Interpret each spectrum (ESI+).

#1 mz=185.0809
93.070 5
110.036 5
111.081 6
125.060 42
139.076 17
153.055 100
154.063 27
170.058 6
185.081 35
C9H12O4, seen as [M+H]+. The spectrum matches 3,4,5-Trimethoxyphenol, c1c(O)cc(OC)c(OC)c1OC (MSI level 2). Class: Phenols. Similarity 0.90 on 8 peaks. Elutes at 1.9 min.
Annotated peaks: 185.081 C9H13O4+ precursor; 154.063 C8H10O3+•; 153.055 C8H9O3+; 125.060 C7H9O2+

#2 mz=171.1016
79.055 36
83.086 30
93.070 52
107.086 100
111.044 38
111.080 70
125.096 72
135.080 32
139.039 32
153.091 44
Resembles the [M+H-H2O]+ spectrum of 3-hydroxy-4-decenoic acid (CCCCCC=CC(O)CC(=O)O, m/z 169.1223); the precursor differs by +O -CH2. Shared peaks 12, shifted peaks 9. Ion formula C9H15O3+. Treat the relationship as a lead only. Elutes at 2.0 min.
Annotated peaks: 153.091 C9H13O2+; 135.080 C9H11O+; 125.096 C8H13O+; 111.080 C7H11O+; 111.044 C6H7O2+; 107.086 C8H11+; 93.070 C7H9+; 83.086 C6H11+; 79.055 C6H7+

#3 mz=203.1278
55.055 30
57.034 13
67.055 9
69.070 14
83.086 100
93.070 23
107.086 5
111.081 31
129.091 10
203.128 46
Composition C10H19O4+; not identified further. Elutes at 2.1 min.
Structure candidates, most likely first: O=C(CCCCCCO)OCC(O)CO as [M+H-H2O]+ (in silico), p=0.11; 2,3-dihydroxypropyl hept-4-enoate, CCC=CCCC(=O)OCC(O)CO as [M+H]+, p=0.04; not listed, p=0.85
Annotated peaks: 203.128 C10H19O4+ precursor; 129.091 C7H13O2+; 111.081 C7H11O+; 107.086 C8H11+; 93.070 C7H9+; 83.086 C6H11+; 69.070 C5H9+; 67.055 C5H7+; 57.034 C3H5O+; 55.055 C4H7+

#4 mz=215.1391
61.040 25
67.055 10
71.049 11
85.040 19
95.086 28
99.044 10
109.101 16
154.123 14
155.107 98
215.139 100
Ion C10H19N2O3+, likely [M+H]+ of C10H18N2O3; structure open. Elutes at 2.1 min.
Structure candidates for C10H18N2O3 [M+H]+, most likely first: Dethiobiotin, CC1NC(=O)NC1CCCCCC(=O)O, p=0.33; not listed, p=0.67
Annotated peaks: 215.139 C10H19N2O3+ precursor; 155.107 C9H15O2+; 154.123 C9H16NO+; 109.101 C8H13+; 99.044 C5H7O2+; 95.086 C7H11+; 85.040 C3H5N2O+; 71.049 C4H7O+; 67.055 C5H7+

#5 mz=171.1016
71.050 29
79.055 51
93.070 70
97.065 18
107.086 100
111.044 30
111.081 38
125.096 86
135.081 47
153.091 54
Composition C9H15O3+; not identified further. Elutes at 2.2 min.
Annotated peaks: 153.091 C9H13O2+; 135.081 C9H11O+; 125.096 C8H13O+; 111.081 C7H11O+; 111.044 C6H7O2+; 107.086 C8H11+; 97.065 C6H9O+; 93.070 C7H9+; 79.055 C6H7+; 71.050 C4H7O+

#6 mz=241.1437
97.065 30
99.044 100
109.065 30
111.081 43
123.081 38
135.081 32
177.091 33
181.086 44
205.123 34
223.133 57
Composition C13H21O4+; not identified further. Elutes at 2.3 min.
Structure candidates for C13H20O4 [M+H]+, most likely first: tridecane-2,5,8,11-tetrone, CCC(=O)CCC(=O)CCC(=O)CCC(C)=O, p=0.10; tridecane-2,5,8,12-tetrone, CC(=O)CCCC(=O)CCC(=O)CCC(C)=O, p=0.06; tridecane-2,5,9,12-tetrone, CC(=O)CCC(=O)CCCC(=O)CCC(C)=O, p=0.06; not listed, p=0.78
Annotated peaks: 223.133 C13H19O3+; 205.123 C13H17O2+; 181.086 C10H13O3+; 177.091 C11H13O2+; 135.081 C9H11O+; 111.081 C7H11O+; 109.065 C7H9O+; 99.044 C5H7O2+; 97.065 C6H9O+

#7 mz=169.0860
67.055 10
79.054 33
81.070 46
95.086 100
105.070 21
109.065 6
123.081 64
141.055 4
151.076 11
Composition C9H13O3+; not identified further. Elutes at 2.3 min.
Annotated peaks: 151.076 C9H11O2+; 141.055 C7H9O3+; 109.065 C7H9O+; 105.070 C8H9+; 95.086 C7H11+; 81.070 C6H9+; 79.054 C6H7+; 67.055 C5H7+

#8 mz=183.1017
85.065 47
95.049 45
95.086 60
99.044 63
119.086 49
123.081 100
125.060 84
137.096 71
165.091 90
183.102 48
Composition C10H15O3+; not identified further. Elutes at 2.3 min.
Annotated peaks: 183.102 C10H15O3+ precursor; 165.091 C10H13O2+; 137.096 C9H13O+; 125.060 C7H9O2+; 119.086 C9H11+; 99.044 C5H7O2+; 95.086 C7H11+; 95.049 C6H7O+; 85.065 C5H9O+

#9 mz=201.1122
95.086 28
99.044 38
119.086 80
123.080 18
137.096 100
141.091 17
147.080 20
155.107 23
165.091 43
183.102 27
Composition C10H17O4+; not identified further. Elutes at 2.3 min.
Annotated peaks: 183.102 C10H15O3+; 165.091 C10H13O2+; 155.107 C9H15O2+; 147.080 C10H11O+; 141.091 C8H13O2+; 137.096 C9H13O+; 119.086 C9H11+; 99.044 C5H7O2+; 95.086 C7H11+

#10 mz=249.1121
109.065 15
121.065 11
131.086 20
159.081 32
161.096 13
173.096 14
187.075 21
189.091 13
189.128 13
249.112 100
Composition C14H17O4+; not identified further. Elutes at 2.3 min.
Annotated peaks: 249.112 C14H17O4+ precursor; 189.091 C12H13O2+; 187.075 C12H11O2+; 173.096 C12H13O+; 161.096 C11H13O+; 159.081 C11H11O+; 131.086 C10H11+; 121.065 C8H9O+; 109.065 C7H9O+

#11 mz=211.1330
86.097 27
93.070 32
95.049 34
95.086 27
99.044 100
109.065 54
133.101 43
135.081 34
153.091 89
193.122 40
Level 4: C12H19O3+. Elutes at 2.4 min.
Annotated peaks: 193.122 C12H17O2+; 153.091 C9H13O2+; 135.081 C9H11O+; 133.101 C10H13+; 109.065 C7H9O+; 99.044 C5H7O2+; 95.086 C7H11+; 95.049 C6H7O+; 93.070 C7H9+

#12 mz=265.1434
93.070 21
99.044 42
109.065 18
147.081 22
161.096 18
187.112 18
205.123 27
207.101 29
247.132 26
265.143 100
Composition C15H21O4+; not identified further. Elutes at 2.4 min.
Structure candidates, most likely first: artemisinin, CC1CCC2C(C)C(=O)OC3OC4(C)CCC1C32OO4 as [M+H-H2O]+, p=0.08; 3-Deoxy-11,13-dihydroisosecotanapartholide, CC(=O)CCC1C(C)C(=O)OC1C1=C(C)CCC1=O as [M+H]+, p=0.03; not listed, p=0.89
Annotated peaks: 265.143 C15H21O4+ precursor; 247.132 C15H19O3+; 207.101 C12H15O3+; 205.123 C13H17O2+; 187.112 C13H15O+; 161.096 C11H13O+; 147.081 C10H11O+; 109.065 C7H9O+; 99.044 C5H7O2+; 93.070 C7H9+

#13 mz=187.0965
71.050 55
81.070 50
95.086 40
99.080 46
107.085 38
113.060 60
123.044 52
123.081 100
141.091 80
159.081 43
Composition C9H15O4+; not identified further. Elutes at 2.4 min.
Annotated peaks: 141.091 C8H13O2+; 123.044 C7H7O2+; 113.060 C6H9O2+; 107.085 C8H11+; 99.080 C6H11O+; 95.086 C7H11+; 81.070 C6H9+; 71.050 C4H7O+

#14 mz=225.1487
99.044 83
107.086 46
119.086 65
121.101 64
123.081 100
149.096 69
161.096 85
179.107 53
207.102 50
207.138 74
Composition C13H21O3+; not identified further. Elutes at 2.4 min.
Annotated peaks: 207.138 C13H19O2+; 179.107 C11H15O2+; 161.096 C11H13O+; 149.096 C10H13O+; 121.101 C9H13+; 119.086 C9H11+; 107.086 C8H11+; 99.044 C5H7O2+

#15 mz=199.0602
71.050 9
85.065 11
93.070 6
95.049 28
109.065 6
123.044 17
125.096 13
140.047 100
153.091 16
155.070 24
Ion C9H11O5+, likely [M+H]+ of C9H10O5; structure open. Likely class: Benzene and substituted derivatives. Elutes at 2.5 min.
Structure candidates for C9H10O5 [M+H]+, most likely first: Syringic acid, COc1cc(C(=O)O)cc(OC)c1O, p=0.30; 3-Hydroxy-4,5-dimethoxybenzoic acid, COc1cc(C(=O)O)cc(O)c1OC, p=0.17; not listed, p=0.53
Annotated peaks: 155.070 C8H11O3+; 140.047 C7H8O3+•; 123.044 C7H7O2+; 109.065 C7H9O+; 95.049 C6H7O+; 93.070 C7H9+; 85.065 C5H9O+; 71.050 C4H7O+

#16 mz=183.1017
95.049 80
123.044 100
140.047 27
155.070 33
Composition C10H15O3+; not identified further. Elutes at 2.5 min.
Annotated peaks: 155.070 C8H11O3+; 140.047 C7H8O3+•; 123.044 C7H7O2+; 95.049 C6H7O+

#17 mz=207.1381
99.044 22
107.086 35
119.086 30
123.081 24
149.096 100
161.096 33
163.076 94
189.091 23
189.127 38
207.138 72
Composition C13H19O2+; not identified further. Elutes at 2.6 min.
Annotated peaks: 207.138 C13H19O2+ precursor; 189.127 C13H17O+; 163.076 C10H11O2+; 161.096 C11H13O+; 149.096 C10H13O+; 119.086 C9H11+; 107.086 C8H11+; 99.044 C5H7O2+

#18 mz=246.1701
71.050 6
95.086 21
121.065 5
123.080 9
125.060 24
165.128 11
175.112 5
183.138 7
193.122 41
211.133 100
Composition C12H24NO4+; not identified further. Elutes at 2.7 min.
Annotated peaks: 211.133 C12H19O3+; 193.122 C12H17O2+; 183.138 C11H19O2+; 175.112 C12H15O+; 165.128 C11H17O+; 125.060 C7H9O2+; 121.065 C8H9O+; 95.086 C7H11+; 71.050 C4H7O+

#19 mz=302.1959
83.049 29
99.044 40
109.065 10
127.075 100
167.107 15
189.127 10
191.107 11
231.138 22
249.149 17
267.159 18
Ion C15H28NO5+, likely [M+NH4]+ of C15H24O5; structure open. Elutes at 2.7 min.
Structure candidates for C15H24O5 [M+NH4]+, most likely first: 14-hydroxypentadecane-2,5,8,11-tetrone, CC(=O)CCC(=O)CCC(=O)CCC(=O)CCC(C)O, p=0.15; not listed, p=0.85
Annotated peaks: 267.159 C15H23O4+; 249.149 C15H21O3+; 231.138 C15H19O2+; 191.107 C12H15O2+; 189.127 C13H17O+; 167.107 C10H15O2+; 127.075 C7H11O2+; 109.065 C7H9O+; 99.044 C5H7O2+; 83.049 C5H7O+

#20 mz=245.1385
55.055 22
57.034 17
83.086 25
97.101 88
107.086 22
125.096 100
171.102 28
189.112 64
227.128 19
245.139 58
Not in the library, but it fragments like Diethyl 2-methyl-3-oxosuccinate (CCOC(=O)C(=O)C(C)C(=O)OCC) offset by +42.0470 = +C3H6. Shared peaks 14, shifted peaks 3. So [M+H]+ of C12H20O5. The formula is firmer than the structure. Elutes at 2.8 min.
Annotated peaks: 245.139 C12H21O5+ precursor; 189.112 C9H17O4+; 171.102 C9H15O3+; 125.096 C8H13O+; 107.086 C8H11+; 97.101 C7H13+; 83.086 C6H11+; 57.034 C3H5O+; 55.055 C4H7+

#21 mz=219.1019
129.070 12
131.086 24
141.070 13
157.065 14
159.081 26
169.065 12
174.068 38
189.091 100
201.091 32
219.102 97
Composition C13H15O3+; not identified further. Elutes at 2.8 min.
Annotated peaks: 219.102 C13H15O3+ precursor; 201.091 C13H13O2+; 189.091 C12H13O2+; 174.068 C11H10O2+•; 169.065 C12H9O+; 159.081 C11H11O+; 157.065 C11H9O+; 141.070 C11H9+; 131.086 C10H11+; 129.070 C10H9+

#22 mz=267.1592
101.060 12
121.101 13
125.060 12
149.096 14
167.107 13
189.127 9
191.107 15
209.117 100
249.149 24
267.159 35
Composition C15H23O4+; not identified further. Elutes at 2.9 min.
Annotated peaks: 267.159 C15H23O4+ precursor; 249.149 C15H21O3+; 209.117 C12H17O3+; 191.107 C12H15O2+; 189.127 C13H17O+; 167.107 C10H15O2+; 149.096 C10H13O+; 125.060 C7H9O2+; 121.101 C9H13+; 101.060 C5H9O2+

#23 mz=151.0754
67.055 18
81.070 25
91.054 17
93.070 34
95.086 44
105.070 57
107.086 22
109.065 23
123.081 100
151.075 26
Composition C9H11O2+; not identified further. Elutes at 2.9 min.
Annotated peaks: 151.075 C9H11O2+ precursor; 109.065 C7H9O+; 107.086 C8H11+; 105.070 C8H9+; 95.086 C7H11+; 93.070 C7H9+; 91.054 C7H7+; 81.070 C6H9+; 67.055 C5H7+

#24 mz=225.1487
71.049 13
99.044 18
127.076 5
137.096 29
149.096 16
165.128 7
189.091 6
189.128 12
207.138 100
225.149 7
Composition C13H21O3+; not identified further. Elutes at 2.9 min.
Annotated peaks: 225.149 C13H21O3+ precursor; 207.138 C13H19O2+; 189.128 C13H17O+; 165.128 C11H17O+; 149.096 C10H13O+; 137.096 C9H13O+; 127.076 C7H11O2+; 99.044 C5H7O2+; 71.049 C4H7O+

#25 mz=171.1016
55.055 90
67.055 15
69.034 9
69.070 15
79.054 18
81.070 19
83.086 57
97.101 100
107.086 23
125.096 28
Composition C9H15O3+; not identified further. Likely class: Lactones. Elutes at 3.0 min.
Annotated peaks: 125.096 C8H13O+; 107.086 C8H11+; 97.101 C7H13+; 83.086 C6H11+; 81.070 C6H9+; 79.054 C6H7+; 69.070 C5H9+; 69.034 C4H5O+; 67.055 C5H7+; 55.055 C4H7+

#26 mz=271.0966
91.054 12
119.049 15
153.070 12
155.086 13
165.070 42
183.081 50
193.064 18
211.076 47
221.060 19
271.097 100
Composition C16H15O4+; not identified further. Likely class: Stilbenes. Elutes at 3.0 min.
Annotated peaks: 271.097 C16H15O4+ precursor; 221.060 C15H9O2+; 211.076 C14H11O2+; 183.081 C13H11O+; 165.070 C13H9+; 155.086 C12H11+; 153.070 C12H9+; 119.049 C8H7O+; 91.054 C7H7+

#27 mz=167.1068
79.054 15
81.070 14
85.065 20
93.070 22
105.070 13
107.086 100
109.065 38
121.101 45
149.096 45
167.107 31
Composition C10H15O2+; not identified further. Elutes at 3.1 min.
Annotated peaks: 167.107 C10H15O2+ precursor; 149.096 C10H13O+; 121.101 C9H13+; 109.065 C7H9O+; 107.086 C8H11+; 105.070 C8H9+; 93.070 C7H9+; 85.065 C5H9O+; 81.070 C6H9+; 79.054 C6H7+

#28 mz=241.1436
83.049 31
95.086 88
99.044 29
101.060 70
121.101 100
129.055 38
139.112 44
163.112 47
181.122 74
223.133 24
Composition C13H21O4+; not identified further. Elutes at 3.1 min.
Annotated peaks: 223.133 C13H19O3+; 181.122 C11H17O2+; 163.112 C11H15O+; 139.112 C9H15O+; 129.055 C6H9O3+; 121.101 C9H13+; 101.060 C5H9O2+; 99.044 C5H7O2+; 95.086 C7H11+; 83.049 C5H7O+

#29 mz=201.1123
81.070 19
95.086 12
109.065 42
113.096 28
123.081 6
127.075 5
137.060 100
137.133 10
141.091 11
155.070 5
Composition C10H17O4+; not identified further. Elutes at 3.2 min.
Annotated peaks: 155.070 C8H11O3+; 141.091 C8H13O2+; 137.060 C8H9O2+; 127.075 C7H11O2+; 113.096 C7H13O+; 109.065 C7H9O+; 95.086 C7H11+; 81.070 C6H9+

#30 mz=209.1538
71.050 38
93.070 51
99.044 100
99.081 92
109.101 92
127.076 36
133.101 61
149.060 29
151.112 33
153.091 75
Composition C13H21O2+; not identified further. May be an in-source fragment. Elutes at 3.2 min.
Annotated peaks: 153.091 C9H13O2+; 151.112 C10H15O+; 133.101 C10H13+; 127.076 C7H11O2+; 109.101 C8H13+; 99.081 C6H11O+; 99.044 C5H7O2+; 93.070 C7H9+; 71.050 C4H7O+

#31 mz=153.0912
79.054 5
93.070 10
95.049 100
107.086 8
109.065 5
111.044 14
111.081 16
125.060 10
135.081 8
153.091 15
Composition C9H13O2+; not identified further. Elutes at 3.2 min.
Annotated peaks: 153.091 C9H13O2+ precursor; 135.081 C9H11O+; 125.060 C7H9O2+; 111.081 C7H11O+; 111.044 C6H7O2+; 109.065 C7H9O+; 107.086 C8H11+; 95.049 C6H7O+; 93.070 C7H9+; 79.054 C6H7+

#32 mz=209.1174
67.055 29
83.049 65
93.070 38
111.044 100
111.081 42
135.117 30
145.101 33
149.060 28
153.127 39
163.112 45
Composition C12H17O3+; not identified further. May be an in-source fragment. Elutes at 3.2 min.
Annotated peaks: 163.112 C11H15O+; 153.127 C10H17O+; 149.060 C9H9O2+; 145.101 C11H13+; 135.117 C10H15+; 111.081 C7H11O+; 111.044 C6H7O2+; 93.070 C7H9+; 83.049 C5H7O+; 67.055 C5H7+

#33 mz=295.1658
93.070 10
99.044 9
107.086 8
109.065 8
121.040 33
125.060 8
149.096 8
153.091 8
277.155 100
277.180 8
Ion C15H23N2O4+, likely [M+H]+ of C15H22N2O4; structure open. Elutes at 3.2 min.
Annotated peaks: 277.155 C15H21N2O3+; 153.091 C9H13O2+; 149.096 C10H13O+; 125.060 C7H9O2+; 121.040 C6H5N2O+; 109.065 C7H9O+; 107.086 C8H11+; 99.044 C5H7O2+; 93.070 C7H9+

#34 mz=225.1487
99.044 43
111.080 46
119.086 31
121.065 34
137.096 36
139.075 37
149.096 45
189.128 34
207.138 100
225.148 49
Composition C13H21O3+; not identified further. Elutes at 3.3 min.
Annotated peaks: 225.148 C13H21O3+ precursor; 207.138 C13H19O2+; 189.128 C13H17O+; 149.096 C10H13O+; 139.075 C8H11O2+; 137.096 C9H13O+; 121.065 C8H9O+; 119.086 C9H11+; 111.080 C7H11O+; 99.044 C5H7O2+

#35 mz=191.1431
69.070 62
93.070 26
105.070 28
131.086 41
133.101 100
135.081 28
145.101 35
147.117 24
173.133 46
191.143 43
Composition C13H19O+; not identified further. May be an in-source fragment. Elutes at 3.3 min.
Annotated peaks: 191.143 C13H19O+ precursor; 173.133 C13H17+; 147.117 C11H15+; 145.101 C11H13+; 135.081 C9H11O+; 133.101 C10H13+; 131.086 C10H11+; 105.070 C8H9+; 93.070 C7H9+; 69.070 C5H9+

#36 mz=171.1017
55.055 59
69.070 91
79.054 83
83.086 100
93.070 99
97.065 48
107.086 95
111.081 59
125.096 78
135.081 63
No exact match. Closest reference: Allyl hexanoate, C=CCOC(=O)CCCCC ([M+H]+ 157.1223), shifted by +13.9793 (+O -H2). (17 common, 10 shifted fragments) Likely C9H14O3, observed as [M+H]+. Treat the relationship as a lead only. Elutes at 3.3 min.
Annotated peaks: 135.081 C9H11O+; 125.096 C8H13O+; 111.081 C7H11O+; 97.065 C6H9O+; 93.070 C7H9+; 83.086 C6H11+; 79.054 C6H7+; 69.070 C5H9+; 55.055 C4H7+

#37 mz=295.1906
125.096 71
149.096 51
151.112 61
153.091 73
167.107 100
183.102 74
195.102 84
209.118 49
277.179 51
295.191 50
Composition C17H27O4+; not identified further. Elutes at 3.3 min.
Annotated peaks: 295.191 C17H27O4+ precursor; 277.179 C17H25O3+; 209.118 C12H17O3+; 195.102 C11H15O3+; 183.102 C10H15O3+; 167.107 C10H15O2+; 153.091 C9H13O2+; 151.112 C10H15O+; 149.096 C10H13O+; 125.096 C8H13O+

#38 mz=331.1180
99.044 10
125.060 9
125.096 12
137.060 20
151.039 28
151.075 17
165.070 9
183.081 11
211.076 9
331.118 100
Ion formula probably C18H19O6+. Elutes at 3.3 min.
Annotated peaks: 331.118 C18H19O6+ precursor; 211.076 C14H11O2+; 183.081 C13H11O+; 165.070 C13H9+; 151.075 C9H11O2+; 151.039 C8H7O3+; 137.060 C8H9O2+; 125.096 C8H13O+; 125.060 C7H9O2+; 99.044 C5H7O2+

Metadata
Species: Homo sapiens
Mass spectrometer: Q Exactive
Material: skin swab
Project: Pharm vs Control Skin study
MassIVE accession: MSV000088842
